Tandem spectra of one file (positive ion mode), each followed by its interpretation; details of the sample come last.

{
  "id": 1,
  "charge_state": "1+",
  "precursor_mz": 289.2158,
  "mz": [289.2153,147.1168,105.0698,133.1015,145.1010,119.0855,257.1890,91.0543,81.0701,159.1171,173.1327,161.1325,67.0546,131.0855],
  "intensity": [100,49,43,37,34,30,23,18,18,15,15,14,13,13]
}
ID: The ion is C19H29O2+. (p = 1.00). RT = 6.0 min.
Peak formulas, by exact mass: 289.2153 precursor; 257.1890 C18H25O+ (loss of CH4O); 173.1327 C13H17+; 161.1325 C12H17+; 159.1171 C12H15+; 147.1168 C11H15+; 145.1010 C11H13+; 133.1015 C10H13+; 131.0855 C10H11+; 119.0855 C9H11+; 105.0698 C8H9+; 91.0543 C7H7+; 81.0701 C6H9+; 67.0546 C5H7+

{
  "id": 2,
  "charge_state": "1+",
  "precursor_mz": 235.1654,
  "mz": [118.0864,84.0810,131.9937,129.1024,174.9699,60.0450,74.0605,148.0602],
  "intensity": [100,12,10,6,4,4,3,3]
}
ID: The ion is C10H23N2O4+. (p = 0.96). RT = 0.3 min.
Peak formulas, by exact mass: 129.1024 C6H13N2O+; 118.0864 C5H12NO2+; 84.0810 C5H10N+

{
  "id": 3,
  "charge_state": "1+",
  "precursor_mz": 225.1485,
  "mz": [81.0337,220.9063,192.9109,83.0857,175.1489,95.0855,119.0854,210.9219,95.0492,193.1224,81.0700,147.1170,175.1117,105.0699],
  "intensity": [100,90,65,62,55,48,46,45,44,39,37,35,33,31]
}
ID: Likely formula C13H20O3 ([M+H]+, ion C13H21O3+). (p = 0.98). RT = 6.6 min.
Possible structures for C13H20O3 [M+H]+ (probability): methyl 8-(furan-2-yl)octanoate, COC(=O)CCCCCCCc1ccco1, p=0.46; 1-(furan-2-yl)-6-methoxy-6-methylheptan-3-one, COC(C)(C)CCC(=O)CCc1ccco1, p=0.04; something else, p=0.50
Peak formulas, by exact mass: 193.1224 C12H17O2+ (loss of CH4O); 175.1117 C12H15O+ (loss of CH6O2); 147.1170 C11H15+ (loss of C2H6O3); 119.0854 C9H11+; 105.0699 C8H9+; 95.0855 C7H11+; 95.0492 C6H7O+; 83.0857 C6H11+; 81.0700 C6H9+; 81.0337 C5H5O+

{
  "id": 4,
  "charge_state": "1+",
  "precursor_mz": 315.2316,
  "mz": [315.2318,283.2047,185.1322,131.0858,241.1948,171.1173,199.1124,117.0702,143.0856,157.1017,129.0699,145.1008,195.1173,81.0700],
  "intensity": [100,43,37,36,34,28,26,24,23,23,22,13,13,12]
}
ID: The ion is C21H31O2+. (p = 1.00). RT = 6.5 min.
Peak formulas, by exact mass: 315.2318 precursor; 283.2047 C20H27O+ (loss of CH4O); 241.1948 C18H25+ (loss of C3H6O2); 199.1124 C14H15O+; 185.1322 C14H17+; 171.1173 C13H15+; 157.1017 C12H13+; 145.1008 C11H13+; 143.0856 C11H11+; 131.0858 C10H11+; 129.0699 C10H9+; 117.0702 C9H9+; 81.0700 C6H9+

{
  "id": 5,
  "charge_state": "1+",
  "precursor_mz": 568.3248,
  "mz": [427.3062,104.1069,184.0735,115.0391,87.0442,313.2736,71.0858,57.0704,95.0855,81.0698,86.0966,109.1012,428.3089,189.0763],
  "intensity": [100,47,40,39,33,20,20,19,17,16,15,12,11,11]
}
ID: The ion is C26H51NO10P+. (p = 1.00). RT = 6.3 min.
Peak formulas, by exact mass: 427.3062 C24H43O6+; 313.2736 C19H37O3+; 189.0763 C8H13O5+; 184.0735 C5H15NO4P+; 115.0391 C5H7O3+; 109.1012 C8H13+; 104.1069 C5H14NO+; 95.0855 C7H11+; 87.0442 C4H7O2+; 86.0966 C5H12N+; 81.0698 C6H9+; 71.0858 C5H11+; 57.0704 C4H9+

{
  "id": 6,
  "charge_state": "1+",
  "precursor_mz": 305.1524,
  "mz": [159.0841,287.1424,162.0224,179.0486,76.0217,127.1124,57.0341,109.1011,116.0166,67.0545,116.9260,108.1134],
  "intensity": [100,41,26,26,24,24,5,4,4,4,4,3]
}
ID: Likely formula C13H24N2O4S ([M+H]+, ion C13H25N2O4S+). (p = 0.91). RT = 3.2 min.
Possible structures for C13H24N2O4S [M+H]+ (probability): CCCCCC(=O)CCSCC(N)C(=O)NCC(=O)O (in silico), p=0.22; something else, p=0.78
Peak formulas, by exact mass: 287.1424 C13H23N2O3S+ (loss of H2O); 179.0486 C5H11N2O3S+; 162.0224 C5H8NO3S+; 159.0841 C8H15OS+; 127.1124 C8H15O+; 116.0166 C4H6NOS+; 109.1011 C8H13+; 76.0217 C2H6NS+; 67.0545 C5H7+; 57.0341 C3H5O+

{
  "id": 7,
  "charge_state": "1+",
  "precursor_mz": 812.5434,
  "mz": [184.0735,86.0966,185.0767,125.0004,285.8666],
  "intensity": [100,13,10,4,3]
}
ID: The ion is C44H79NO10P+. (p = 0.97). RT = 8.4 min.
Peak formulas, by exact mass: 184.0735 C5H15NO4P+; 125.0004 C2H6O4P+; 86.0966 C5H12N+

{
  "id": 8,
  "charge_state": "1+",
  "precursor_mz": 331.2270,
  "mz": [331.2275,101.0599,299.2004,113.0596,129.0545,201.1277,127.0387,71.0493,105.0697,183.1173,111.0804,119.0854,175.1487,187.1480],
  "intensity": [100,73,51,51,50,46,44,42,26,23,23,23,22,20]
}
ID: The ion is C21H31O3+. (p = 1.00). RT = 5.4 min.
Peak formulas, by exact mass: 331.2275 precursor; 299.2004 C20H27O2+ (loss of CH4O); 201.1277 C14H17O+; 187.1480 C14H19+; 183.1173 C14H15+; 175.1487 C13H19+; 129.0545 C6H9O3+; 127.0387 C6H7O3+; 119.0854 C9H11+; 113.0596 C6H9O2+; 111.0804 C7H11O+; 105.0697 C8H9+; 101.0599 C5H9O2+; 71.0493 C4H7O+

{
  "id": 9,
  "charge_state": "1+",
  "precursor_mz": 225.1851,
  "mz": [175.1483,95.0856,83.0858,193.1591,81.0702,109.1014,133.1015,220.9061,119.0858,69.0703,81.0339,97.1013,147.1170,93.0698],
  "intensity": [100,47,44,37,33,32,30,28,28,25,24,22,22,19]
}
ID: The ion is C14H25O2+. Class: Fatty Acyls. (p = 0.98). RT = 6.4 min.
Peak formulas, by exact mass: 193.1591 C13H21O+ (loss of CH4O); 175.1483 C13H19+ (loss of CH6O2); 147.1170 C11H15+ (loss of C3H10O2); 119.0858 C9H11+; 109.1014 C8H13+; 97.1013 C7H13+; 95.0856 C7H11+; 93.0698 C7H9+; 83.0858 C6H11+; 81.0702 C6H9+; 81.0339 C5H5O+; 69.0703 C5H9+

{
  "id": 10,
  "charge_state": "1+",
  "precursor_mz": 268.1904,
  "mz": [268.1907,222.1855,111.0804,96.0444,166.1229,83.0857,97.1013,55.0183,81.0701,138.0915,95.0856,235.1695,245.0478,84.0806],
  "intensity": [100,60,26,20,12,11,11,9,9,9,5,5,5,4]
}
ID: Likely formula C15H25NO3 ([M+H]+, ion C15H26NO3+). (p = 0.83). RT = 5.4 min.
Peak formulas, by exact mass: 268.1907 precursor; 222.1855 C14H24NO+ (loss of CH2O2); 166.1229 C10H16NO+; 138.0915 C8H12NO+; 111.0804 C7H11O+; 97.1013 C7H13+; 96.0444 C5H6NO+; 95.0856 C7H11+; 84.0806 C5H10N+; 83.0857 C6H11+; 81.0701 C6H9+; 55.0183 C3H3O+

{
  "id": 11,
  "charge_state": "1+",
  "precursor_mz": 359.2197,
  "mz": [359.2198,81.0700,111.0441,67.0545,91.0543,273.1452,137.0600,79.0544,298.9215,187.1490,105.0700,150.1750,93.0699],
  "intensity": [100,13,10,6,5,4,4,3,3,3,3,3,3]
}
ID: Likely formula C20H32O4 ([M+Na]+, ion C20H32NaO4+). (p = 0.98). RT = 6.0 min.
Peak formulas, by exact mass: 359.2198 precursor; 273.1452 C15H22NaO3+ (loss of C5H10O); 187.1490 C14H19+; 137.0600 C8H9O2+; 111.0441 C6H7O2+; 105.0700 C8H9+; 93.0699 C7H9+; 91.0543 C7H7+; 81.0700 C6H9+; 79.0544 C6H7+; 67.0545 C5H7+

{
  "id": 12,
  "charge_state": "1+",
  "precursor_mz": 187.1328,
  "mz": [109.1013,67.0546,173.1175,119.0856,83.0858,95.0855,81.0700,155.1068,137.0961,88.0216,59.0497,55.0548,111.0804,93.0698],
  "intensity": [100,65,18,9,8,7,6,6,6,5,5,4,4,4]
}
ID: Likely formula C10H18O3 ([M+H]+, ion C10H19O3+). (p = 0.99). RT = 6.4 min.
Possible structures for C10H18O3 [M+H]+ (probability): Methyl 9-oxononanoate, COC(=O)CCCCCCCC=O, p=0.33; something else, p=0.67
Peak formulas, by exact mass: 173.1175 C9H17O3+ (loss of CH2); 155.1068 C9H15O2+ (loss of CH4O); 137.0961 C9H13O+ (loss of CH6O2); 119.0856 C9H11+ (loss of CH8O3); 109.1013 C8H13+ (loss of C2H6O3); 95.0855 C7H11+ (loss of C3H8O3); 83.0858 C6H11+; 81.0700 C6H9+; 67.0546 C5H7+; 59.0497 C3H7O+; 55.0548 C4H7+

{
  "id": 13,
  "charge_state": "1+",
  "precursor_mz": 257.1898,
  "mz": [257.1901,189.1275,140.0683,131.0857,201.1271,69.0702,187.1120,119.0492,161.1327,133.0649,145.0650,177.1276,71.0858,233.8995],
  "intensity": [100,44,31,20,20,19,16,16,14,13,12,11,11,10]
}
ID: The ion is C18H25O+. (p = 0.99). RT = 6.8 min.
Peak formulas, by exact mass: 257.1901 precursor; 201.1271 C14H17O+ (loss of C4H8); 189.1275 C13H17O+ (loss of C5H8); 187.1120 C13H15O+ (loss of C5H10); 177.1276 C12H17O+ (loss of C6H8); 161.1327 C12H17+ (loss of C6H8O); 145.0650 C10H9O+; 133.0649 C9H9O+; 131.0857 C10H11+; 119.0492 C8H7O+; 71.0858 C5H11+; 69.0702 C5H9+

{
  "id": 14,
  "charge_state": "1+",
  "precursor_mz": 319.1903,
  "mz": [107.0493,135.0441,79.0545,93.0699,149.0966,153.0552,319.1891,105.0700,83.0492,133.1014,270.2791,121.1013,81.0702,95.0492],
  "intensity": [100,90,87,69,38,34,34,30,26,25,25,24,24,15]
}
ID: The ion is C19H27O4+. (p = 0.92). RT = 5.6 min.
Peak formulas, by exact mass: 319.1891 precursor; 153.0552 C8H9O3+; 149.0966 C10H13O+; 135.0441 C8H7O2+; 133.1014 C10H13+; 121.1013 C9H13+; 107.0493 C7H7O+; 105.0700 C8H9+; 95.0492 C6H7O+; 93.0699 C7H9+; 83.0492 C5H7O+; 81.0702 C6H9+; 79.0545 C6H7+

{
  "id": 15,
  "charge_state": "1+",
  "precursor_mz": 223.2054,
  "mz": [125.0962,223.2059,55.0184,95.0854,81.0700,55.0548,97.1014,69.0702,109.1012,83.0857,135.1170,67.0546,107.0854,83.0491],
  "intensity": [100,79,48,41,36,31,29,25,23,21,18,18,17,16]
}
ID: Likely formula C15H26O ([M+H]+, ion C15H27O+). (p = 0.94). RT = 7.0 min.
Peak formulas, by exact mass: 223.2059 precursor; 135.1170 C10H15+ (loss of C5H12O); 125.0962 C8H13O+ (loss of C7H14); 109.1012 C8H13+; 107.0854 C8H11+; 97.1014 C7H13+; 95.0854 C7H11+; 83.0857 C6H11+; 83.0491 C5H7O+; 81.0700 C6H9+; 69.0702 C5H9+; 67.0546 C5H7+; 55.0548 C4H7+; 55.0184 C3H3O+

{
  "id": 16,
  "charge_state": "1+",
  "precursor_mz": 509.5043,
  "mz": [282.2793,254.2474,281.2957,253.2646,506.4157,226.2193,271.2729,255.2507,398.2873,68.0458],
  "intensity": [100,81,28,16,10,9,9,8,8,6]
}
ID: Likely formula C32H64N2O2 ([M+H]+, ion C32H65N2O2+). (p = 0.92). RT = 10.4 min.
Possible structures for C32H64N2O2 [M+H]+ (probability): N-[2-(tetradecanoylamino)ethyl]hexadecanamide, CCCCCCCCCCCCCCCC(=O)NCCNC(=O)CCCCCCCCCCCCC, p=0.50; something else, p=0.50
Peak formulas, by exact mass: 282.2793 C18H36NO+; 281.2957 C18H37N2+; 254.2474 C16H32NO+; 253.2646 C16H33N2+

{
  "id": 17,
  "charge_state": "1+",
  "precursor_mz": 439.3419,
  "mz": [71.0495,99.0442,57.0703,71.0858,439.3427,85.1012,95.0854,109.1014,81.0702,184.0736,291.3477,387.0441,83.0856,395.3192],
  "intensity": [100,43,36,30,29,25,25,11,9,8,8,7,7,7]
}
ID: The ion is C26H47O5+. (p = 0.97). RT = 7.1 min.
Peak formulas, by exact mass: 439.3427 precursor; 109.1014 C8H13+; 99.0442 C5H7O2+; 95.0854 C7H11+; 85.1012 C6H13+; 83.0856 C6H11+; 81.0702 C6H9+; 71.0858 C5H11+; 71.0495 C4H7O+; 57.0703 C4H9+

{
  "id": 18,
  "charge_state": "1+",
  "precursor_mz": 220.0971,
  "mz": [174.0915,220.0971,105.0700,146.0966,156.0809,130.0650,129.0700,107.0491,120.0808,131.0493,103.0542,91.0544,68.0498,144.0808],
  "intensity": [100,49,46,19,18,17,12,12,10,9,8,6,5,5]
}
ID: The ion is C12H14NO3+. Class: Carboxylic acids and derivatives. (p = 0.99). RT = 2.8 min.
Peak formulas, by exact mass: 220.0971 precursor; 174.0915 C11H12NO+ (loss of CH2O2); 156.0809 C11H10N+ (loss of CH2O2 + H2O); 146.0966 C10H12N+ (loss of C2H2O3); 144.0808 C10H10N+ (loss of C2H4O3); 131.0493 C9H7O+ (loss of C3H7NO2); 130.0650 C9H8N+ (loss of C3H6O3); 129.0700 C10H9+ (loss of C2H5NO3); 120.0808 C8H10N+; 107.0491 C7H7O+; 105.0700 C8H9+; 103.0542 C8H7+; 91.0544 C7H7+; 68.0498 C4H6N+

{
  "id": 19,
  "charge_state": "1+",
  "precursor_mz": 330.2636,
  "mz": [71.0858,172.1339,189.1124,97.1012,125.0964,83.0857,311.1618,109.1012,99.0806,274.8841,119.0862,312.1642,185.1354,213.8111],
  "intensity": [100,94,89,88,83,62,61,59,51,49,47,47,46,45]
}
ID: The ion is C18H36NO4+. (p = 0.99). RT = 5.5 min.
Peak formulas, by exact mass: 189.1124 C9H17O4+; 172.1339 C9H18NO2+; 125.0964 C8H13O+; 119.0862 C9H11+; 109.1012 C8H13+; 99.0806 C6H11O+; 97.1012 C7H13+; 83.0857 C6H11+; 71.0858 C5H11+

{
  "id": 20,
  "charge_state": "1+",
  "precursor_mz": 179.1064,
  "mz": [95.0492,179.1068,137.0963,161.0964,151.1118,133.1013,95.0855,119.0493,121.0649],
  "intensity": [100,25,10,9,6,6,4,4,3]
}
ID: The ion is C11H15O2+. (p = 1.00). RT = 3.8 min.
Peak formulas, by exact mass: 179.1068 precursor; 161.0964 C11H13O+ (loss of H2O); 151.1118 C10H15O+ (loss of CO); 137.0963 C9H13O+ (loss of C2H2O); 133.1013 C10H13+ (loss of CH2O2); 95.0855 C7H11+ (loss of C4H4O2); 95.0492 C6H7O+ (loss of C5H8O)

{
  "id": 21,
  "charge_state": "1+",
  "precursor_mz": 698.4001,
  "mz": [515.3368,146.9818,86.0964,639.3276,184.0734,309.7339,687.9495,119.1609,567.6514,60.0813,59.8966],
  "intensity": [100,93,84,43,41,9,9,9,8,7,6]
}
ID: Likely formula C34H62NO10P ([M+Na]+, ion C34H62NNaO10P+). (p = 0.93). RT = 6.7 min.
Peak formulas, by exact mass: 639.3276 C31H53NaO10P+ (loss of C3H9N); 146.9818 C2H5NaO4P+; 86.0964 C5H12N+; 60.0813 C3H10N+

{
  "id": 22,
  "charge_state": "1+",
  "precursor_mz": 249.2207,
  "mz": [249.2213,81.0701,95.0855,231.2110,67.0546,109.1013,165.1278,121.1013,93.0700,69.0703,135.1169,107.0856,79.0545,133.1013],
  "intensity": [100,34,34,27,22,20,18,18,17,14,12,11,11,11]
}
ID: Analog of FA 18:4; mass difference -27.9949, -CO. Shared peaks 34, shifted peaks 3. Ion C17H29O+, neutral C17H28O. The formula is firmer than the structure. RT = 6.4 min.
Peak formulas, by exact mass: 249.2213 precursor; 231.2110 C17H27+ (loss of H2O); 165.1278 C11H17O+ (loss of C6H12); 135.1169 C10H15+; 133.1013 C10H13+; 121.1013 C9H13+; 109.1013 C8H13+; 107.0856 C8H11+; 95.0855 C7H11+; 93.0700 C7H9+; 81.0701 C6H9+; 79.0545 C6H7+; 69.0703 C5H9+; 67.0546 C5H7+

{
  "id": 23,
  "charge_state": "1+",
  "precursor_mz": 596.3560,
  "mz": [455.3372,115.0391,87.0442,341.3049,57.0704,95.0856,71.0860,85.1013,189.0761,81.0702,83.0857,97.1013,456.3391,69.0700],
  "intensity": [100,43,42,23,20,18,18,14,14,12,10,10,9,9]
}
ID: The ion is C28H55NO10P+. (p = 1.00). RT = 6.9 min.
Peak formulas, by exact mass: 455.3372 C26H47O6+; 341.3049 C21H41O3+; 189.0761 C8H13O5+; 115.0391 C5H7O3+; 97.1013 C7H13+; 95.0856 C7H11+; 87.0442 C4H7O2+; 85.1013 C6H13+; 83.0857 C6H11+; 81.0702 C6H9+; 71.0860 C5H11+; 69.0700 C5H9+; 57.0704 C4H9+

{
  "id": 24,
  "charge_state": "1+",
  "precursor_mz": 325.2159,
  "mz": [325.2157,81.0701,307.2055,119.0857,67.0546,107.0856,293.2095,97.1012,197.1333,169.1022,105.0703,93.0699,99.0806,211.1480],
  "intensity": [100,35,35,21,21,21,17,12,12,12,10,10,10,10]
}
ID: Level 4: C22H29O2+. RT = 6.4 min.
Peak formulas, by exact mass: 325.2157 precursor; 307.2055 C22H27O+ (loss of H2O); 211.1480 C16H19+; 197.1333 C15H17+; 169.1022 C13H13+; 119.0857 C9H11+; 107.0856 C8H11+; 105.0703 C8H9+; 99.0806 C6H11O+; 97.1012 C7H13+; 93.0699 C7H9+; 81.0701 C6H9+; 67.0546 C5H7+

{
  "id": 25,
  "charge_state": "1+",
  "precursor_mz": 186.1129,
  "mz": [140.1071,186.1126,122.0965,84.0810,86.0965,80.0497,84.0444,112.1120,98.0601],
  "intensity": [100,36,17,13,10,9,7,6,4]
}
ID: The ion is C9H16NO3+. Class: Carboxylic acids and derivatives. (p = 1.00). RT = 2.5 min.
Peak formulas, by exact mass: 186.1126 precursor; 140.1071 C8H14NO+ (loss of CH2O2); 122.0965 C8H12N+ (loss of CH2O2 + H2O); 112.1120 C7H14N+ (loss of C2H2O3); 86.0965 C5H12N+; 84.0810 C5H10N+; 84.0444 C4H6NO+; 80.0497 C5H6N+

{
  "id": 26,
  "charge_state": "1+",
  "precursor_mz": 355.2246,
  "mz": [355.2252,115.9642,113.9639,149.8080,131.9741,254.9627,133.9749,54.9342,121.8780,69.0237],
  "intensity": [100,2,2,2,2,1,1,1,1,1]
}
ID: Not annotated. RT = 7.3 min

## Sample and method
Sample origin: Mus musculus
MS platform: Q Exactive
Method: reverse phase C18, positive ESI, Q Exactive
Extract: methanol-water (1:1)
Material: pancreas
Data set: ABX 3D Mouse Plates 1-16
